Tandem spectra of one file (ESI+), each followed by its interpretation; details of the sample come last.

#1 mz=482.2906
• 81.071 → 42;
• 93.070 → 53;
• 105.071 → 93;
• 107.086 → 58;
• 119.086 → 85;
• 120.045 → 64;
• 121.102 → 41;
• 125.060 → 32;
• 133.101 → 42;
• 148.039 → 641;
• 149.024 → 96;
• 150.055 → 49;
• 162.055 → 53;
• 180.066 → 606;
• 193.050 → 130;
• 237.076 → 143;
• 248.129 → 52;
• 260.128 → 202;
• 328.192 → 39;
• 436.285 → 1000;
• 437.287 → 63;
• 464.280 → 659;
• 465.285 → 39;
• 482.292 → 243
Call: Level 4: C29H40NO5+. Collision energy 27.5.
Peak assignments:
482.292: C29H40NO5+ precursor
464.280: C29H38NO4+ (loss of H2O)
436.285: C28H38NO3+ (loss of CH2O2)
260.128: C15H18NO3+
248.129: C14H18NO3+
237.076: C12H13O5+
193.050: C10H9O4+
180.066: C9H10NO3+
162.055: C9H8NO2+
150.055: C8H8NO2+
149.024: C8H5O3+
148.039: C8H6NO2+
133.101: C10H13+
121.102: C9H13+
120.045: C7H6NO+
119.086: C9H11+
107.086: C8H11+
105.071: C8H9+
93.070: C7H9+
81.071: C6H9+

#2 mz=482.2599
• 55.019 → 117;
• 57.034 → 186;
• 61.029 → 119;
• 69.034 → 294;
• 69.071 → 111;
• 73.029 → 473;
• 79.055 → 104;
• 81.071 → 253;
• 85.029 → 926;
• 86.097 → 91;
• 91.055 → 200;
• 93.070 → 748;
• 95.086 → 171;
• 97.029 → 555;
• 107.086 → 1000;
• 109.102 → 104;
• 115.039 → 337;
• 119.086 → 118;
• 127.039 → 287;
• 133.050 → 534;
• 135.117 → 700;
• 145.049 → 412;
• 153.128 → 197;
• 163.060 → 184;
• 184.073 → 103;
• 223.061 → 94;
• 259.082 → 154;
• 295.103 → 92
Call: Likely formula C21H36O11 ([M+NH4]+, ion C21H40NO11+). Collision energy 27.5.
Peak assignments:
295.103: C11H19O9+
259.082: C11H15O7+
223.061: C11H11O5+
184.073: C9H12O4+•
163.060: C6H11O5+
153.128: C10H17O+
145.049: C6H9O4+
135.117: C10H15+
133.050: C5H9O4+
127.039: C6H7O3+
119.086: C9H11+
115.039: C5H7O3+
109.102: C8H13+
107.086: C8H11+
97.029: C5H5O2+
95.086: C7H11+
93.070: C7H9+
91.055: C7H7+
85.029: C4H5O2+
81.071: C6H9+
79.055: C6H7+
73.029: C3H5O2+
69.071: C5H9+
69.034: C4H5O+
61.029: C2H5O2+
57.034: C3H5O+
55.019: C3H3O+

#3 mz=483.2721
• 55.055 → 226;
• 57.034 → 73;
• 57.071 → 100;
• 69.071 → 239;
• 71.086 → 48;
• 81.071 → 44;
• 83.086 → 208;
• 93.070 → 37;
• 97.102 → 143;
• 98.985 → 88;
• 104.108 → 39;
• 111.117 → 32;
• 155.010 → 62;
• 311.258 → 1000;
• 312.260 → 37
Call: Likely formula C22H43O9P ([M+H]+, ion C22H44O9P+). Collision energy 27.5.
Peak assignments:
311.258: C19H35O3+
155.010: C3H8O5P+
98.985: H4O4P+
97.102: C7H13+
83.086: C6H11+
81.071: C6H9+
71.086: C5H11+
69.071: C5H9+
57.071: C4H9+
57.034: C3H5O+
55.055: C4H7+

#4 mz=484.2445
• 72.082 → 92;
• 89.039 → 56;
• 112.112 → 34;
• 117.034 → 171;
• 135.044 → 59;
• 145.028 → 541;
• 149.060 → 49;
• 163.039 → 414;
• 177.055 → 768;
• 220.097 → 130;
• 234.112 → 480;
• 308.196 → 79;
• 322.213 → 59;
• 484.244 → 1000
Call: The ion is C26H34N3O6+. Collision energy 27.5.
Peak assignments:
484.244: C26H34N3O6+ precursor
322.213: C17H28N3O3+
308.196: C16H26N3O3+
234.112: C13H16NO3+
220.097: C12H14NO3+
177.055: C10H9O3+
163.039: C9H7O3+
149.060: C9H9O2+
145.028: C9H5O2+
135.044: C8H7O2+
117.034: C8H5O+
112.112: C7H14N+
89.039: C7H5+
72.082: C4H10N+

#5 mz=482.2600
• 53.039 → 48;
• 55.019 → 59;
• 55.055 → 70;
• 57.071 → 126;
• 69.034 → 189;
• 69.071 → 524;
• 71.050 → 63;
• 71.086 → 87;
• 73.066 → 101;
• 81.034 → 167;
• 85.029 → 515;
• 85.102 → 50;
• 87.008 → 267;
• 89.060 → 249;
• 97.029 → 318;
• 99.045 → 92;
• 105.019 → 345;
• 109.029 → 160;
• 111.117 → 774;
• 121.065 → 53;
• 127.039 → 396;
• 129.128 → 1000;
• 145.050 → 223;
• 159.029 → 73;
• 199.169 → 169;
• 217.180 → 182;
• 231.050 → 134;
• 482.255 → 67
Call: Likely formula C21H36O11 ([M+NH4]+, ion C21H40NO11+). Collision energy 27.5.
Peak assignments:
482.255: C21H40NO11+ precursor
231.050: C9H11O7+
217.180: C12H25O3+
199.169: C12H23O2+
159.029: C6H7O5+
145.050: C6H9O4+
129.128: C8H17O+
127.039: C6H7O3+
121.065: C8H9O+
111.117: C8H15+
109.029: C6H5O2+
105.019: C3H5O4+
99.045: C5H7O2+
97.029: C5H5O2+
89.060: C4H9O2+
87.008: C3H3O3+
85.102: C6H13+
85.029: C4H5O2+
81.034: C5H5O+
73.066: C4H9O+
71.086: C5H11+
71.050: C4H7O+
69.071: C5H9+
69.034: C4H5O+
57.071: C4H9+
55.055: C4H7+
55.019: C3H3O+
53.039: C4H5+

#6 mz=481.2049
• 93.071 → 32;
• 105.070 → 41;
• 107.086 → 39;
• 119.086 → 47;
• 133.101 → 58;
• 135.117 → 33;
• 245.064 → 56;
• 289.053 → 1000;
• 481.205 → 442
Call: Likely formula C22H34O10 ([M+Na]+, ion C22H34NaO10+). Collision energy 27.5.
Peak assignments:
481.205: C22H34NaO10+ precursor
289.053: C9H14NaO9+
245.064: C8H14NaO7+
133.101: C10H13+
119.086: C9H11+
105.070: C8H9+

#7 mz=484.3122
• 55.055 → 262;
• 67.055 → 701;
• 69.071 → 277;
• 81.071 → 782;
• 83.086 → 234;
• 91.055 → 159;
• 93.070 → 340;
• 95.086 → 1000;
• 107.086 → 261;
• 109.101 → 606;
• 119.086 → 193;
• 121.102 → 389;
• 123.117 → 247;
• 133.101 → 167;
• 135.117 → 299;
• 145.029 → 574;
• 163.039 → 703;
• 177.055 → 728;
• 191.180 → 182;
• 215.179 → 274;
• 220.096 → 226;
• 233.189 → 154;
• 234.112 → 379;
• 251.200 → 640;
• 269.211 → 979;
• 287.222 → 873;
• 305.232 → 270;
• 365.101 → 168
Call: The ion is C22H46NO10+. Collision energy 27.5.
Peak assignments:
305.232: C16H33O5+
287.222: C16H31O4+
251.200: C16H27O2+
234.112: C13H16NO3+
220.096: C12H14NO3+
215.179: C16H23+
191.180: C14H23+
177.055: C10H9O3+
163.039: C9H7O3+
145.029: C9H5O2+
135.117: C10H15+
133.101: C10H13+
123.117: C9H15+
121.102: C9H13+
119.086: C9H11+
109.101: C8H13+
107.086: C8H11+
95.086: C7H11+
93.070: C7H9+
91.055: C7H7+
83.086: C6H11+
81.071: C6H9+
69.071: C5H9+
67.055: C5H7+
55.055: C4H7+

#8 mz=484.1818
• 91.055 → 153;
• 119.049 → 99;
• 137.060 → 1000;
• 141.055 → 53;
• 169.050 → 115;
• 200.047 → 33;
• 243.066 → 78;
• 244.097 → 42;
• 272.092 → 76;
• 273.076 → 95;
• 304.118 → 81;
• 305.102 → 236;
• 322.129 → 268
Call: The ion is C22H30NO11+. Collision energy 27.5.
Peak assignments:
322.129: C16H20NO6+
305.102: C16H17O6+
304.118: C16H18NO5+
273.076: C15H13O5+
272.092: C15H14NO4+
244.097: C14H14NO3+
243.066: C14H11O4+
169.050: C8H9O4+
141.055: C7H9O3+
137.060: C8H9O2+
119.049: C8H7O+
91.055: C7H7+

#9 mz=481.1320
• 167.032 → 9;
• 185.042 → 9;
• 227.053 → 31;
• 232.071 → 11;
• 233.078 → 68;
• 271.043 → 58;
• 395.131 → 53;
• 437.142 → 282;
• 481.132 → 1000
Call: Likely formula C20H26O12 ([M+Na]+, ion C20H26NaO12+). Collision energy 27.5.
Peak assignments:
481.132: C20H26NaO12+ precursor
437.142: C19H26NaO10+ (loss of CO2)
395.131: C17H24NaO9+ (loss of C3H2O3)
271.043: C9H12NaO8+
233.078: C11H14NaO4+
227.053: C8H12NaO6+

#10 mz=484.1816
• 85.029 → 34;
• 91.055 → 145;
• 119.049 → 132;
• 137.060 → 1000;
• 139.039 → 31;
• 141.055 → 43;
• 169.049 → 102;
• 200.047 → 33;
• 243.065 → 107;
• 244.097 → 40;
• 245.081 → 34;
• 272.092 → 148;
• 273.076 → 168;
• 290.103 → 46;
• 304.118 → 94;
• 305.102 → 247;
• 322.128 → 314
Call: The ion is C22H30NO11+. Collision energy 27.5.
Peak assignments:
322.128: C16H20NO6+
305.102: C16H17O6+
304.118: C16H18NO5+
290.103: C15H16NO5+
273.076: C15H13O5+
272.092: C15H14NO4+
244.097: C14H14NO3+
243.065: C14H11O4+
169.049: C8H9O4+
141.055: C7H9O3+
137.060: C8H9O2+
119.049: C8H7O+
91.055: C7H7+

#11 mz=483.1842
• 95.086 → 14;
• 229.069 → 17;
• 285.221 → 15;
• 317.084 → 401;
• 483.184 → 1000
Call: Likely formula C21H32O11 ([M+Na]+, ion C21H32NaO11+). Collision energy 27.5.
Possible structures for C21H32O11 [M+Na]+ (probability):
C=C(C)C1CC=C(C(=O)OC2OC(COC3OCC(O)C(O)C3O)C(O)C(O)C2O)CC1: 0.16
CC1(C)C2CC=C(C(=O)OC3OC(COC4OCC(O)C(O)C4O)C(O)C(O)C3O)C1C2: 0.04
other: 0.80
Peak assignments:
483.184: C21H32NaO11+ precursor
317.084: C11H18NaO9+
229.069: C8H14NaO6+

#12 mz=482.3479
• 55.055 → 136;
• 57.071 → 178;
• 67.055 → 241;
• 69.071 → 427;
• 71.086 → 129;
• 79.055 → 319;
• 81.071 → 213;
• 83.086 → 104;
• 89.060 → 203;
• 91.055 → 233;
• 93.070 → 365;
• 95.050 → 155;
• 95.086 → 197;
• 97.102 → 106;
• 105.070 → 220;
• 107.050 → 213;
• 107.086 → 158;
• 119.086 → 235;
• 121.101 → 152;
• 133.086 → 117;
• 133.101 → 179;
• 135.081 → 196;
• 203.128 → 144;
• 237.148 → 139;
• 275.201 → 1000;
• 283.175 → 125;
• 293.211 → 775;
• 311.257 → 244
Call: The ion is C27H48NO6+. Collision energy 27.5.
Peak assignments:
293.211: C18H29O3+
275.201: C18H27O2+
237.148: C14H21O3+
203.128: C10H19O4+
135.081: C9H11O+
133.101: C10H13+
121.101: C9H13+
119.086: C9H11+
107.086: C8H11+
107.050: C7H7O+
105.070: C8H9+
97.102: C7H13+
95.086: C7H11+
95.050: C6H7O+
93.070: C7H9+
91.055: C7H7+
83.086: C6H11+
81.071: C6H9+
79.055: C6H7+
71.086: C5H11+
69.071: C5H9+
67.055: C5H7+
57.071: C4H9+
55.055: C4H7+

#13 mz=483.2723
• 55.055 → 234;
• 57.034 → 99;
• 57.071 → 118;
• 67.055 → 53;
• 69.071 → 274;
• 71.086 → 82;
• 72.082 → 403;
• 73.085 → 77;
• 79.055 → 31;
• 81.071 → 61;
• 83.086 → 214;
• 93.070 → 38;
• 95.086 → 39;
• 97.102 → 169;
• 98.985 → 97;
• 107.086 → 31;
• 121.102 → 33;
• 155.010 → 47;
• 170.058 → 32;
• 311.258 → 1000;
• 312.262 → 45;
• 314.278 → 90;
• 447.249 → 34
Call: Likely formula C22H43O9P ([M+H]+, ion C22H44O9P+). Collision energy 27.5.
Peak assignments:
311.258: C19H35O3+
155.010: C3H8O5P+
98.985: H4O4P+
97.102: C7H13+
83.086: C6H11+
81.071: C6H9+
71.086: C5H11+
69.071: C5H9+
67.055: C5H7+
57.071: C4H9+
57.034: C3H5O+
55.055: C4H7+

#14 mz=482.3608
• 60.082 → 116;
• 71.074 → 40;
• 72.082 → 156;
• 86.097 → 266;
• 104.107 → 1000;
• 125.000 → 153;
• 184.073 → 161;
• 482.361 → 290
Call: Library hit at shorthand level: LPC O-16:0 | C24H52NO6P | [M+H]+. Branching and the place of the chain on the backbone are not determined. Collision energy 27.5.
Peak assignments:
482.361: C24H53NO6P+ precursor
184.073: C5H15NO4P+
125.000: C2H6O4P+
104.107: C5H14NO+
86.097: C5H12N+
60.082: C3H10N+

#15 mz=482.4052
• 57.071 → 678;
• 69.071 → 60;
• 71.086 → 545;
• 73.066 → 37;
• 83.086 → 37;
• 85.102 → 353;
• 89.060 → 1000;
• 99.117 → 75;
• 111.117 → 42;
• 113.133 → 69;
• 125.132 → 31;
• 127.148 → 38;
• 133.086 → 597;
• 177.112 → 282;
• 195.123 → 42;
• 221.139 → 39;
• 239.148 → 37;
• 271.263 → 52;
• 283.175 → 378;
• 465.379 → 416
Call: Likely formula C25H52O7 ([M+NH4]+, ion C25H56NO7+). Collision energy 27.5.
Possible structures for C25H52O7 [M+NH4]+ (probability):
CCCCCCCCCCCCCOCCOCCOCCOCCOCCOCCO: 0.30
CC(C)CCCCCCCCCCOCCOCCOCCOCCOCCOCCO: 0.10
other: 0.60
Peak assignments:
465.379: C25H53O7+ (loss of NH3)
283.175: C12H27O7+
195.123: C8H19O5+
113.133: C8H17+
111.117: C8H15+
99.117: C7H15+
85.102: C6H13+
71.086: C5H11+
69.071: C5H9+
57.071: C4H9+

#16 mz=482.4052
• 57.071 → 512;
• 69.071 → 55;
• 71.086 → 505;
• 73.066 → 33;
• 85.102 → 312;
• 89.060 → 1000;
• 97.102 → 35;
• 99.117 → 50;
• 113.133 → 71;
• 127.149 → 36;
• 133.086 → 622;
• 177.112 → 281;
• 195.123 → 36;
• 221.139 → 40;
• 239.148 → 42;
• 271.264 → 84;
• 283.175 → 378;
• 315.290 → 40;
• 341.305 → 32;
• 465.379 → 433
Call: Likely formula C25H52O7 ([M+NH4]+, ion C25H56NO7+). Collision energy 27.5.
Possible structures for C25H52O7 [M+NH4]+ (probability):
CCCCCCCCCCCCCOCCOCCOCCOCCOCCOCCO: 0.30
CC(C)CCCCCCCCCCOCCOCCOCCOCCOCCOCCO: 0.10
other: 0.60
Peak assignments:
465.379: C25H53O7+ (loss of NH3)
283.175: C12H27O7+
239.148: C10H23O6+
113.133: C8H17+
99.117: C7H15+
85.102: C6H13+
71.086: C5H11+
69.071: C5H9+
57.071: C4H9+

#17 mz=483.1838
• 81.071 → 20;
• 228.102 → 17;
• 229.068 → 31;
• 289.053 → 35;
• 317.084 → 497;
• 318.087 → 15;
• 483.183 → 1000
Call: Likely formula C21H32O11 ([M+Na]+, ion C21H32NaO11+). Collision energy 27.5.
Possible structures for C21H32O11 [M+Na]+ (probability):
C=C(C)C1CC=C(C(=O)OC2OC(COC3OCC(O)C(O)C3O)C(O)C(O)C2O)CC1: 0.16
CC1(C)C2CC=C(C(=O)OC3OC(COC4OCC(O)C(O)C4O)C(O)C(O)C3O)C1C2: 0.04
other: 0.80
Peak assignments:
483.183: C21H32NaO11+ precursor
317.084: C11H18NaO9+
289.053: C9H14NaO9+
229.068: C8H14NaO6+
81.071: C6H9+

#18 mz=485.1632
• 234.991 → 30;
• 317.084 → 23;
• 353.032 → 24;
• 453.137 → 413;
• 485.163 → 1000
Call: Likely formula C20H30O12 ([M+Na]+, ion C20H30NaO12+). Collision energy 27.5.
Peak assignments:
485.163: C20H30NaO12+ precursor
453.137: C19H26NaO11+ (loss of CH4O)
317.084: C11H18NaO9+

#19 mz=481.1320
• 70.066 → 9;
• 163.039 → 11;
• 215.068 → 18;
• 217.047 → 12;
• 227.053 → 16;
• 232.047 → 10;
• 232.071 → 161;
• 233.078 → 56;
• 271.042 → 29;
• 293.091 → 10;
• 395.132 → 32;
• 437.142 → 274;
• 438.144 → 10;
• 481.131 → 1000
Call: Likely formula C20H26O12 ([M+Na]+, ion C20H26NaO12+). Collision energy 27.5.
Possible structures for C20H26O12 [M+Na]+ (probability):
COc1cc(C=CCO)cc(OC)c1OC1OC(COC(=O)CC(=O)O)C(O)C(O)C1O (in silico): 0.20
other: 0.80
Peak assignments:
481.131: C20H26NaO12+ precursor
437.142: C19H26NaO10+ (loss of CO2)
395.132: C17H24NaO9+ (loss of C3H2O3)
271.042: C9H12NaO8+
233.078: C11H14NaO4+
232.071: C11H13NaO4+•
227.053: C8H12NaO6+
217.047: C10H10NaO4+
215.068: C11H12NaO3+
163.039: C9H7O3+

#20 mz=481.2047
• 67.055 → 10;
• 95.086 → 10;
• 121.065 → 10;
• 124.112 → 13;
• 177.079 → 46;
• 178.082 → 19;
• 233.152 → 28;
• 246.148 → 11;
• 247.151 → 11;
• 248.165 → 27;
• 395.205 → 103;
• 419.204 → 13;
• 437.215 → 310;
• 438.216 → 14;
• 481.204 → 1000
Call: Likely formula C22H34O10 ([M+Na]+, ion C22H34NaO10+). Collision energy 27.5.
Peak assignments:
481.204: C22H34NaO10+ precursor
437.215: C21H34NaO8+ (loss of CO2)
419.204: C21H32NaO7+ (loss of CH2O3)
395.205: C19H32NaO7+ (loss of C3H2O3)
233.152: C13H22NaO2+

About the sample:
Study organism: Sagittaria trifolia
Mass spectrometer: Q Exactive
Study: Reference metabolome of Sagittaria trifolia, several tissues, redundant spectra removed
